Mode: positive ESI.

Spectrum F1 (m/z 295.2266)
55.0544(23) (C4H7+); 67.0542(42) (C5H7+); 69.0699(29) (C5H9+); 71.0855(17) (C5H11+); 79.0541(34) (C6H7+); 81.0334(45) (C5H5O+); 81.0698(50) (C6H9+); 91.0541(20) (C7H7+); 93.0698(43) (C7H9+); 95.0490(27) (C6H7O+); 95.0854(21) (C7H11+); 105.0698(20) (C8H9+); 107.0854(23) (C8H11+); 135.1167(16) (C10H15+); 151.1117(41) (C10H15O+); 161.1323(15) (C12H17+); 179.1428(34) (C12H19O+); 277.2158(100) (C18H29O2+)
-> Composition C18H31O3+; not identified further. Confidence 1.00. Observed at 7.6 min.

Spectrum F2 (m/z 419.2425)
67.0542(7) (C5H7+); 81.0698(19) (C6H9+); 93.0698(11) (C7H9+); 95.0854(23) (C7H11+); 107.0854(10) (C8H11+); 109.1012(9) (C8H13+); 123.1167(12) (C9H15+); 151.0752(7) (C9H11O2+); 154.0624(11) (C8H10O3+•); 169.0861(7) (C9H13O3+); 181.0858(7) (C10H13O3+); 197.0807(100) (C10H13O4+); 219.1012(6) (C13H15O3+); 231.1010(10) (C14H15O3+); 235.0959(7) (C13H15O4+); 237.1117(8) (C13H17O4+); 401.2315(8) (C24H33O5+); 419.2415(8) (precursor)
-> Composition C24H35O6+; not identified further. Likely class: Prenol lipids. Confidence 0.99. Observed at 7.6 min.

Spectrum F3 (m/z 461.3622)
55.0544(9) (C4H7+); 67.0542(9) (C5H7+); 69.0699(21) (C5H9+); 81.0698(27) (C6H9+); 83.0854(9) (C6H11+); 95.0855(22) (C7H11+); 97.1012(5) (C7H13+); 109.1011(15) (C8H13+); 123.1167(8) (C9H15+); 137.0962(7) (C9H13O+); 137.1322(6) (C10H17+); 149.0959(34) (C10H13O+); 165.0908(100) (C10H13O2+); 177.0911(6) (C11H13O2+); 191.1061(6) (C12H15O2+); 203.1064(7) (C13H15O2+); 205.1221(14) (C13H17O2+); 425.3409(16) (C29H45O2+)
-> Composition C29H49O4+; not identified further. Likely class: Prenol lipids. Confidence 1.00. Observed at 7.6 min.

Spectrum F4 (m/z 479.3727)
55.0544(9) (C4H7+); 67.0543(10) (C5H7+); 69.0699(23) (C5H9+); 81.0698(31) (C6H9+); 83.0854(8) (C6H11+); 93.0699(7) (C7H9+); 95.0854(26) (C7H11+); 109.1011(16) (C8H13+); 123.1166(8) (C9H15+); 137.1326(8) (C10H17+); 149.0958(11) (C10H13O+); 165.0908(100) (C10H13O2+); 167.0702(7) (C9H11O3+); 191.1063(7) (C12H15O2+); 203.1062(6) (C13H15O2+); 205.1218(14) (C13H17O2+); 231.1375(6) (C15H19O2+); 425.3409(28) (C29H45O2+)
-> Composition C29H51O5+; not identified further. Likely class: Prenol lipids. Confidence 1.00. Observed at 7.6 min.

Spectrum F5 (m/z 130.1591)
57.0701(7) (C4H9+); 74.0236(4); 74.0964(8) (C4H12N+); 77.9986(8); 84.0443(2); 84.0806(3); 86.0962(2); 87.0040(34); 88.1120(56) (C5H14N+); 96.0092(3); 113.9636(8); 130.1590(100) (precursor)
-> Composition C8H20N+; not identified further. Likely class: Organonitrogen compounds. Confidence 1.00. Observed at 7.6 min.

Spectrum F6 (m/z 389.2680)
55.0546(10) (C4H7+); 69.0699(15) (C5H9+); 81.0698(13) (C6H9+); 93.0697(9) (C7H9+); 95.0856(11) (C7H11+); 107.0854(10) (C8H11+); 109.1010(9) (C8H13+); 121.1012(7) (C9H13+); 137.0960(9) (C9H13O+); 149.0960(23) (C10H13O+); 165.0909(100) (C10H13O2+); 177.0912(12) (C11H13O2+); 191.1068(9) (C12H15O2+); 203.1061(10) (C13H15O2+); 205.1220(14) (C13H17O2+); 343.2629(12) (C23H35O2+); 371.2567(25) (C24H35O3+); 389.2683(19) (precursor)
-> Likely formula C24H36O4 ([M+H]+, ion C24H37O4+). Likely class: Prenol lipids. Confidence 0.89. Observed at 7.5 min.
Structure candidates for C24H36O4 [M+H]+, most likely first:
CC(=CCCC(C)CCCC1(C)CCc2c(C)c(O)c(C)c(C)c2O1)C(=O)O (in silico), p=15%
something else, p=85%

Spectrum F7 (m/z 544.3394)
60.0809(18) (C3H10N+); 67.0542(4); 71.0728(5); 81.0697(3); 86.0963(55) (C5H12N+); 91.0540(3); 104.1068(100) (C5H14NO+); 124.9997(29) (C2H6O4P+); 184.0731(98) (C5H15NO4P+); 526.3256(6); 544.3388(31) (precursor)
-> [M+H]+ of LPC 20:4, C28H50NO7P (rule-based lipid annotation). Observed at 7.5 min.

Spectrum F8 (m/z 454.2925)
55.0545(4); 57.0337(10) (C3H5O+); 57.0701(33) (C4H9+); 67.0542(5) (C5H7+); 69.0698(6) (C5H9+); 71.0855(21) (C5H11+); 81.0698(8) (C6H9+); 83.0854(6) (C6H11+); 85.1011(12) (C6H13+); 95.0854(10) (C7H11+); 97.1010(3); 109.1011(5) (C8H13+); 313.2732(100) (C19H37O3+)
-> Level 3: LPE 16:0 | C21H44NO7P | [M+H]+. Observed at 7.5 min.

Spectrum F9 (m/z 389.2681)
55.0545(12) (C4H7+); 69.0699(17) (C5H9+); 81.0698(11) (C6H9+); 93.0697(9) (C7H9+); 95.0856(10) (C7H11+); 107.0855(9) (C8H11+); 109.1011(8) (C8H13+); 121.1012(8) (C9H13+); 137.0960(9) (C9H13O+); 149.0960(22) (C10H13O+); 165.0909(100) (C10H13O2+); 177.0908(11) (C11H13O2+); 191.1064(12) (C12H15O2+); 203.1066(11) (C13H15O2+); 205.1219(15) (C13H17O2+); 343.2609(11); 371.2570(22) (C24H35O3+); 389.2671(16) (precursor)
-> Composition C24H37O4+; not identified further. Likely class: Prenol lipids. Confidence 1.00. Observed at 7.5 min.

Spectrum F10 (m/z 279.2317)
55.0544(8) (C4H7+); 67.0542(96) (C5H7+); 69.0699(8) (C5H9+); 79.0541(11) (C6H7+); 81.0698(100) (C6H9+); 93.0697(10) (C7H9+); 95.0854(82) (C7H11+); 107.0854(8) (C8H11+); 109.1010(22) (C8H13+); 121.1013(8) (C9H13+); 123.1168(14) (C9H15+); 137.1323(11) (C10H17+); 149.0232(20); 173.1323(6); 201.0461(18); 209.1534(6) (C13H21O2+); 219.0566(28); 279.2311(29) (precursor)
-> Composition C18H31O2+; not identified further. Likely class: Fatty Acyls. Confidence 1.00. Observed at 7.5 min.

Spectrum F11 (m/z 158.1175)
56.0497(42) (C3H6N+); 69.0699(22) (C5H9+); 70.0651(8) (C4H8N+); 86.0963(43) (C5H12N+); 102.0549(22) (C4H8NO2+); 102.0911(3); 112.1120(100) (C7H14N+); 130.1224(6) (C7H16NO+); 158.1174(17) (precursor)
-> Likely formula C8H15NO2 ([M+H]+, ion C8H16NO2+). Likely class: Carboxylic acids and derivatives. Confidence 0.87. Observed at 7.5 min.
Structure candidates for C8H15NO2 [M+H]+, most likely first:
2-(ethenylamino)-4-methylpentanoic acid, C=CNC(CC(C)C)C(=O)O, p=13%
2-methyl-4-(2-methylpropyl)-1,3-oxazolidin-5-one, CC(C)CC1NC(C)OC1=O, p=4%
something else, p=83%

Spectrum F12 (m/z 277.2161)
55.0544(25) (C4H7+); 67.0543(57) (C5H7+); 69.0699(30) (C5H9+); 71.0854(42) (C5H11+); 79.0541(71) (C6H7+); 81.0336(24) (C5H5O+); 81.0698(68) (C6H9+); 91.0542(28) (C7H7+); 93.0698(99) (C7H9+); 95.0855(36) (C7H11+); 99.0805(25) (C6H11O+); 105.0698(25) (C8H9+); 107.0855(59) (C8H11+); 119.0854(22) (C9H11+); 121.1010(46) (C9H13+); 135.1166(53) (C10H15+); 179.1429(64) (C12H19O+); 277.2157(100) (precursor)
-> Composition C18H29O2+; not identified further. Confidence 1.00. Observed at 7.6 min.

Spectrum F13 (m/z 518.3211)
57.0701(5) (C4H9+); 71.0730(3); 86.0963(19) (C5H12N+); 104.1069(100) (C5H14NO+); 146.9817(11) (C2H5NaO4P+); 313.2738(6) (C19H37O3+); 459.2474(36) (C21H41NaO7P+); 518.3207(27) (precursor)
-> [M+Na]+ of LPC 16:0, C24H50NO7P; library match, given at the level the spectrum supports. Class: lysophosphatidylcholine. Observed at 7.6 min.

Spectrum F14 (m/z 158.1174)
56.0497(45) (C3H6N+); 69.0698(21) (C5H9+); 70.0652(10) (C4H8N+); 83.0854(3); 86.0963(45) (C5H12N+); 102.0549(24) (C4H8NO2+); 102.0912(3); 112.1120(100) (C7H14N+); 130.1227(7) (C7H16NO+); 158.1173(16) (precursor)
-> Likely formula C8H15NO2 ([M+H]+, ion C8H16NO2+). Likely class: Carboxylic acids and derivatives. Confidence 0.87. Observed at 7.7 min.
Structure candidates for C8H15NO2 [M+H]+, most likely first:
2-(ethenylamino)-4-methylpentanoic acid, C=CNC(CC(C)C)C(=O)O, p=13%
2-methyl-4-(2-methylpropyl)-1,3-oxazolidin-5-one, CC(C)CC1NC(C)OC1=O, p=4%
something else, p=83%

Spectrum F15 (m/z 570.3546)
60.0809(18) (C3H10N+); 67.0542(10) (C5H7+); 71.0729(7); 79.0541(9) (C6H7+); 81.0698(5) (C6H9+); 86.0963(55) (C5H12N+); 91.0541(9) (C7H7+); 93.0698(7) (C7H9+); 95.0855(4); 98.9841(6) (H4O4P+); 104.1069(91) (C5H14NO+); 105.0698(5) (C8H9+); 119.0853(4); 124.9997(31) (C2H6O4P+); 184.0731(100) (C5H15NO4P+); 385.2725(23); 552.3428(7) (C30H51NO6P+); 570.3541(25) (precursor)
-> Fragments are those of a lysophosphatidylcholine. Mass fits LPC 22:5, C30H52NO7P, as [M+H]+. The chain is known only by its carbons and double bonds. Observed at 7.5 min.

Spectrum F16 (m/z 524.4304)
55.0544(7) (C4H7+); 67.0543(9) (C5H7+); 69.0699(19) (C5H9+); 81.0698(28) (C6H9+); 93.0698(8) (C7H9+); 95.0853(17) (C7H11+); 104.1070(7); 107.0854(8) (C8H11+); 109.1013(18) (C8H13+); 121.1010(8) (C9H13+); 123.1165(8) (C9H15+); 137.1324(9) (C10H17+); 149.0960(71) (C10H13O+); 165.0909(100) (C10H13O2+); 203.1068(7) (C13H15O2+); 205.1225(14) (C13H17O2+); 425.3405(69) (C29H45O2+); 443.3527(37) (C29H47O3+)
-> Ion formula probably C31H58NO5+. Confidence 0.82. Observed at 7.6 min.

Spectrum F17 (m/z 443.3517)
55.0545(9) (C4H7+); 67.0542(11) (C5H7+); 69.0699(24) (C5H9+); 81.0698(26) (C6H9+); 83.0855(7) (C6H11+); 93.0697(9) (C7H9+); 95.0854(23) (C7H11+); 109.1012(14) (C8H13+); 121.1010(6) (C9H13+); 123.1169(6) (C9H15+); 137.0961(10) (C9H13O+); 149.0960(74) (C10H13O+); 165.0909(100) (C10H13O2+); 177.0912(6) (C11H13O2+); 191.1062(6) (C12H15O2+); 203.1065(7) (C13H15O2+); 205.1223(12) (C13H17O2+); 425.3409(10) (C29H45O2+)
-> Composition C29H47O3+; not identified further. Likely class: Prenol lipids. Confidence 1.00. Observed at 7.6 min.

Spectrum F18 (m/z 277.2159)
55.0544(36) (C4H7+); 67.0543(59) (C5H7+); 69.0699(45) (C5H9+); 79.0541(71) (C6H7+); 81.0333(55) (C5H5O+); 81.0698(59) (C6H9+); 91.0542(26) (C7H7+); 93.0698(76) (C7H9+); 95.0489(31) (C6H7O+); 95.0852(38) (C7H11+); 105.0697(27) (C8H9+); 107.0853(46) (C8H11+); 109.1011(26) (C8H13+); 121.1011(24) (C9H13+); 133.1015(22) (C10H13+); 135.1168(23) (C10H15+); 151.1113(34) (C10H15O+); 277.2157(100) (precursor)
-> Composition C18H29O2+; not identified further. Confidence 1.00. Observed at 7.6 min.

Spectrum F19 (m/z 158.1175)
56.0497(44) (C3H6N+); 69.0699(23) (C5H9+); 70.0650(8) (C4H8N+); 86.0963(45) (C5H12N+); 102.0549(22) (C4H8NO2+); 102.0913(4) (C5H12NO+); 112.1120(100) (C7H14N+); 130.1224(6) (C7H16NO+); 158.1174(18) (precursor)
-> Likely formula C8H15NO2 ([M+H]+, ion C8H16NO2+). Likely class: Carboxylic acids and derivatives. Confidence 0.87. Observed at 7.6 min.
Structure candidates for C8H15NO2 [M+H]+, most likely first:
2-(ethenylamino)-4-methylpentanoic acid, C=CNC(CC(C)C)C(=O)O, p=13%
2-methyl-4-(2-methylpropyl)-1,3-oxazolidin-5-one, CC(C)CC1NC(C)OC1=O, p=4%
something else, p=83%

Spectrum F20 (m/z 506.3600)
60.0809(11) (C3H10N+); 71.0729(4); 86.0963(26) (C5H12N+); 104.1069(100) (C5H14NO+); 124.9998(14) (C2H6O4P+); 184.0732(14) (C5H15NO4P+); 506.3594(27) (precursor)
-> Likely formula C26H52NO6P ([M+H]+, ion C26H53NO6P+). Likely class: Glycerophospholipids. Confidence 0.93. Observed at 7.6 min.

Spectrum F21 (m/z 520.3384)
60.0809(16) (C3H10N+); 67.0543(5) (C5H7+); 71.0729(6); 81.0699(4); 86.0963(59) (C5H12N+); 95.0853(4); 104.1069(100) (C5H14NO+); 124.9997(22) (C2H6O4P+); 184.0732(92) (C5H15NO4P+); 502.3289(6) (C26H49NO6P+); 520.3394(36) (precursor)
-> Level 3: LPC 18:2 | C26H50NO7P | [M+H]+. Observed at 7.5 min.

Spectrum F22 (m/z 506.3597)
60.0809(11) (C3H10N+); 71.0729(4); 86.0963(29) (C5H12N+); 104.1069(100) (C5H14NO+); 124.9997(14) (C2H6O4P+); 184.0731(14) (C5H15NO4P+); 506.3597(27) (precursor)
-> Likely formula C26H52NO6P ([M+H]+, ion C26H53NO6P+). Likely class: Glycerophospholipids. Confidence 0.93. Observed at 7.6 min.

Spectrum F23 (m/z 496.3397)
60.0810(7) (C3H10N+); 86.0963(31) (C5H12N+); 124.9998(18) (C2H6O4P+); 184.0732(100) (C5H15NO4P+); 496.3386(4) (precursor)
-> Lipid: LPC 16:0 (C24H50NO7P, [M+H]+). Observed at 7.6 min.

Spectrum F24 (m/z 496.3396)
60.0809(7) (C3H10N+); 86.0963(29) (C5H12N+); 104.1069(17) (C5H14NO+); 124.9997(18) (C2H6O4P+); 184.0731(100) (C5H15NO4P+); 496.3389(9) (precursor)
-> Level 3: LPC 16:0 | C24H50NO7P | [M+H]+. Branching and the place of the chain on the backbone are not determined. Observed at 7.6 min.

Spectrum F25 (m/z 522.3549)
60.0809(6) (C3H10N+); 86.0963(30) (C5H12N+); 104.1069(4); 124.9997(20) (C2H6O4P+); 184.0732(100) (C5H15NO4P+); 522.3539(4) (precursor)
-> Fragments are those of a lysophosphatidylcholine. Mass fits LPC 18:1, C26H52NO7P, as [M+H]+. Observed at 7.6 min.

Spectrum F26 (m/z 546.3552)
60.0809(17) (C3H10N+); 71.0729(6); 86.0963(56) (C5H12N+); 98.9840(3); 104.1069(100) (C5H14NO+); 124.9997(29) (C2H6O4P+); 184.0732(90) (C5H15NO4P+); 528.3439(8) (C28H51NO6P+); 546.3545(33) (precursor)
-> Lipid: LPC 20:3 (C28H52NO7P, [M+H]+). Observed at 7.6 min.

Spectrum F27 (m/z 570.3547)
60.0809(16) (C3H10N+); 67.0543(7) (C5H7+); 71.0728(6); 79.0541(7) (C6H7+); 81.0698(5) (C6H9+); 86.0963(54) (C5H12N+); 91.0542(8) (C7H7+); 93.0697(7) (C7H9+); 95.0852(4); 98.9841(4); 104.1069(93) (C5H14NO+); 105.0699(4) (C8H9+); 124.9997(30) (C2H6O4P+); 184.0732(100) (C5H15NO4P+); 385.2727(16); 552.3458(6) (C30H51NO6P+); 570.3548(26) (precursor)
-> LPC 22:5, C30H52NO7P, [M+H]+; lysophosphatidylcholine by its class-specific fragments. Observed at 7.6 min.

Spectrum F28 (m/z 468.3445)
60.0809(9) (C3H10N+); 71.0729(3); 86.0963(25) (C5H12N+); 104.1069(100) (C5H14NO+); 124.9997(16) (C2H6O4P+); 184.0731(14) (C5H15NO4P+); 468.3441(30) (precursor)
-> Composition C23H51NO6P+; not identified further. Likely class: Glycerophospholipids. Possibly formed in the source. Confidence 1.00. Observed at 7.6 min.

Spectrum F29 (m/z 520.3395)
60.0809(16) (C3H10N+); 71.0730(4); 86.0963(47) (C5H12N+); 98.9842(3); 104.1069(100) (C5H14NO+); 124.9997(24) (C2H6O4P+); 184.0731(87) (C5H15NO4P+); 502.3282(8) (C26H49NO6P+); 520.3386(32) (precursor)
-> LPC 18:2, C26H50NO7P, [M+H]+; lysophosphatidylcholine by its class-specific fragments. Observed at 7.5 min.

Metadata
Source: Mus musculus
Mass spectrometer: Q Exactive
Study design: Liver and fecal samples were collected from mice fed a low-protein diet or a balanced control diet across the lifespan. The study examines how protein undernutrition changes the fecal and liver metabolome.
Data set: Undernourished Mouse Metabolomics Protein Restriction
